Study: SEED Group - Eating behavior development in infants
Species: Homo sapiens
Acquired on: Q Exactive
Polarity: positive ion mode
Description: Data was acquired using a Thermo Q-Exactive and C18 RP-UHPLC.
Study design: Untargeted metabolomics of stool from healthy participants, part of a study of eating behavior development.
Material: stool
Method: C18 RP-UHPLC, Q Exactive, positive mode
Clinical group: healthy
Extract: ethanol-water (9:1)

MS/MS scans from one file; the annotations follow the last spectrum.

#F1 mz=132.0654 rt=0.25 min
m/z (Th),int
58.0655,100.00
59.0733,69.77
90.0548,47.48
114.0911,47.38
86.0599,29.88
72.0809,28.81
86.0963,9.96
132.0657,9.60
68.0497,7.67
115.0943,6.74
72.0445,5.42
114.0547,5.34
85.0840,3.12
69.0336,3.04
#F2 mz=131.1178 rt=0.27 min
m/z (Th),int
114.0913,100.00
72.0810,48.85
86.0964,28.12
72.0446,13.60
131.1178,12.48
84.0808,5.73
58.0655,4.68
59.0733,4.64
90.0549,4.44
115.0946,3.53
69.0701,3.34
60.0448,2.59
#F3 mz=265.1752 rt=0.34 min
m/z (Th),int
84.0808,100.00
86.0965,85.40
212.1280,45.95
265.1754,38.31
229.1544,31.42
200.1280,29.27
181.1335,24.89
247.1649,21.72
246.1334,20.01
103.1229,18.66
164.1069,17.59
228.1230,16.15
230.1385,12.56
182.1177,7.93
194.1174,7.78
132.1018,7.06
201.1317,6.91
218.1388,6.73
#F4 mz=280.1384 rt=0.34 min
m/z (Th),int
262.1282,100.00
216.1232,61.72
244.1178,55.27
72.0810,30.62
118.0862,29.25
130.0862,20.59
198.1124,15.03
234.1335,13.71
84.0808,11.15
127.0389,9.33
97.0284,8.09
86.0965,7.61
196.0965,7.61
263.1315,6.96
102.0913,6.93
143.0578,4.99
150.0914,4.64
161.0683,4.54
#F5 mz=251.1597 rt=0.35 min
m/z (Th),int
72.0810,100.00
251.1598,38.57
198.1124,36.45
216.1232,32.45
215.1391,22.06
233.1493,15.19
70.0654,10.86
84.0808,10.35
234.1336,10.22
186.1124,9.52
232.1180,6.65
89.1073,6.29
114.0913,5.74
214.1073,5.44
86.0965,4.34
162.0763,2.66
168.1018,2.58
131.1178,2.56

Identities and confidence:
F1 (132.0654): Ion C5H10NO3+, likely [M+H]+ of C5H9NO3; structure open.
Peak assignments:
- 132.0657: C5H10NO3+ (precursor)
- 114.0547: C5H8NO2+
- 90.0548: C3H8NO2+
- 86.0599: C4H8NO+
- 72.0445: C3H6NO+
- 68.0497: C4H6N+
- 58.0655: C3H8N+
F2 (131.1178): C6H14N2O, seen as [M+H]+. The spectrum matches N-acetylputrescine, CC(=O)NCCCCN (MSI level 2). (Carboximidic acids and derivatives).
Peak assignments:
- 131.1178: C6H15N2O+ (precursor)
- 114.0913: C6H12NO+
- 86.0964: C5H12N+
- 84.0808: C5H10N+
- 72.0810: C4H10N+
- 72.0446: C3H6NO+
- 60.0448: C2H6NO+
F3 (265.1752): Ion C11H25N2O5+, likely [M+H]+ of C11H24N2O5; structure open. Likely class: Organooxygen compounds.
Possible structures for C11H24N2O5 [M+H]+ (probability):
- NCCCCCNCC(=O)C(O)C(O)C(O)CO (in silico) 0.13
- NCCCCCNC(C=O)C(O)C(O)C(O)CO (in silico) 0.03
- none of these 0.84
Peak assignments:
- 265.1754: C11H25N2O5+ (precursor)
- 247.1649: C11H23N2O4+
- 230.1385: C11H20NO4+
- 229.1544: C11H21N2O3+
- 218.1388: C10H20NO4+
- 212.1280: C11H18NO3+
- 200.1280: C10H18NO3+
- 194.1174: C11H16NO2+
- 182.1177: C10H16NO2+
- 181.1335: C10H17N2O+
- 164.1069: C10H14NO+
- 132.1018: C6H14NO2+
- 103.1229: C5H15N2+
- 86.0965: C5H12N+
- 84.0808: C5H10N+
F4 (280.1384): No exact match. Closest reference: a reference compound, CC(C)(C)C(N)C(=O)OCC(=O)C(O)C(O)C(O)CO ([M+H]+ 294.1547), shifted by -14.0157 (-CH2). Formula C11H21NO7, [M+H]+. Probably one CH2 fewer (demethylated form or lower homolog); the site is not known. The scaffold is a hypothesis.
Peak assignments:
- 262.1282: C11H20NO6+
- 244.1178: C11H18NO5+
- 234.1335: C10H20NO5+
- 216.1232: C10H18NO4+
- 198.1124: C10H16NO3+
- 196.0965: C10H14NO3+
- 150.0914: C9H12NO+
- 130.0862: C6H12NO2+
- 118.0862: C5H12NO2+
- 102.0913: C5H12NO+
- 97.0284: C5H5O2+
- 86.0965: C5H12N+
- 84.0808: C5H10N+
- 72.0810: C4H10N+
F5 (251.1597): Ion C10H23N2O5+, likely [M+H]+ of C10H22N2O5; structure open. Likely class: Organooxygen compounds.
Possible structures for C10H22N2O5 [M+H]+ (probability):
- NCCCCNCC(=O)C(O)C(O)C(O)CO (in silico) 0.05
- NCCCCNC1C(O)OC(CO)C(O)C1O (in silico) 0.04
- NCCCCNCC1(O)OC(CO)C(O)C1O (in silico) 0.04
- NCCCCNC(C=O)C(O)C(O)C(O)CO (in silico) 0.03
- none of these 0.84
Peak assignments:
- 251.1598: C10H23N2O5+ (precursor)
- 234.1336: C10H20NO5+
- 233.1493: C10H21N2O4+
- 216.1232: C10H18NO4+
- 215.1391: C10H19N2O3+
- 198.1124: C10H16NO3+
- 186.1124: C9H16NO3+
- 114.0913: C6H12NO+
- 89.1073: C4H13N2+
- 86.0965: C5H12N+
- 84.0808: C5H10N+
- 72.0810: C4H10N+
- 70.0654: C4H8N+
